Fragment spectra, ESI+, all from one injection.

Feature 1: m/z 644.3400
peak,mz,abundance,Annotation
1,70.0656,100,C4H8N+
2,72.0811,10,C4H10N+
3,86.0604,5,C4H8NO+
4,86.0967,13,C5H12N+
5,120.0808,4,C8H10N+
6,127.0868,6,C6H11N2O+
7,129.1021,5,C6H13N2O+
8,141.1024,22,C7H13N2O+
9,155.0813,15,C7H11N2O2+
10,169.0974,28,C8H13N2O2+
11,200.1414,3,
12,226.1191,55,C10H16N3O3+
13,297.1923,33,
14,320.1609,28,C16H22N3O4+
15,325.1869,15,
16,641.5934,3,
Ion C31H46N7O8+, likely [M+H]+ of C31H45N7O8; structure open. Likely class: Polypeptides. RT = 307 s.
Candidates for C31H45N7O8 [M+H]+, with the chance of each: CC(NC(=O)C1CCCN1)C(=O)NCC(=O)NC(C(=O)N1CCCC1C(=O)NCC(=O)NC(Cc1ccccc1)C(=O)O)C(C)C (in silico) (0.14) | none of these (0.86)

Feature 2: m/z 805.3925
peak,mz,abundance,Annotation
1,70.0656,100,C4H8N+
2,72.0812,13,C4H10N+
3,84.0447,8,C4H6NO+
4,86.0966,11,C5H12N+
5,91.8854,6,
6,98.0602,9,C5H8NO+
7,101.0711,9,C4H9N2O+
8,104.0530,8,C4H10NS+
9,115.0868,8,C5H11N2O+
10,120.0810,14,C8H10N+
11,126.0549,7,C6H8NO2+
12,129.1021,8,C6H13N2O+
13,206.1001,7,
14,226.1188,17,C10H16N3O3+
15,244.1301,6,
16,251.1224,15,
17,279.1170,8,
18,323.1719,6,C15H23N4O4+
19,428.2144,6,
20,527.2761,13,
21,614.3766,6,
22,677.6693,7,
Ion C37H57N8O10S+, likely [M+H]+ of C37H56N8O10S; structure open. Likely class: Polypeptides. RT = 312 s.
Candidates for C37H56N8O10S [M+H]+, with the chance of each: CSCCC(N)C(=O)NC(Cc1ccccc1)C(=O)N1CCCC1C(=O)N1CCCC1C(=O)NC(CCC(N)=O)C(=O)NC(CO)C(=O)NC(C(=O)O)C(C)C (in silico) (0.19) | none of these (0.81)

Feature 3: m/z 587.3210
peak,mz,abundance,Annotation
1,70.0656,100,C4H8N+
2,72.0812,4,C4H10N+
3,86.0965,6,C5H12N+
4,130.0654,5,C9H8N+
5,157.0974,24,C7H13N2O2+
6,159.0922,6,C10H11N2+
7,167.0817,3,
8,185.0924,37,C8H13N2O3+
9,186.1283,6,C13H16N+
10,187.0868,4,C11H11N2O+
11,205.1185,18,C8H17N2O4+
12,241.1336,7,C15H17N2O+
13,258.1608,12,C15H20N3O+
14,284.1613,4,C13H22N3O4+
15,286.1552,4,
16,302.1715,92,C13H24N3O5+
Ion formula C29H43N6O7+; adduct and structure open. Likely class: Polypeptides. RT = 313 s

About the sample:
Instrument: Q Exactive
Preparation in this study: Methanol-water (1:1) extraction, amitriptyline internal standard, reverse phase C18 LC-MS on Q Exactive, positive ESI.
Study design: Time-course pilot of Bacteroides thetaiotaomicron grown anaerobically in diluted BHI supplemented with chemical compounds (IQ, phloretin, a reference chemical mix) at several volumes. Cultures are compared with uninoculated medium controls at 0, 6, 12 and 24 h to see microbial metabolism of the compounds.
Sample: method: C18 reverse phase, positive ESI, Q Exactive; run type: medium control; treatment: phloretin; time: 0 h; extract: methanol-water (1:1); setting: anaerobic; medium: diluted BHI
Project: Bacteroides thetaiotaomicron
Repository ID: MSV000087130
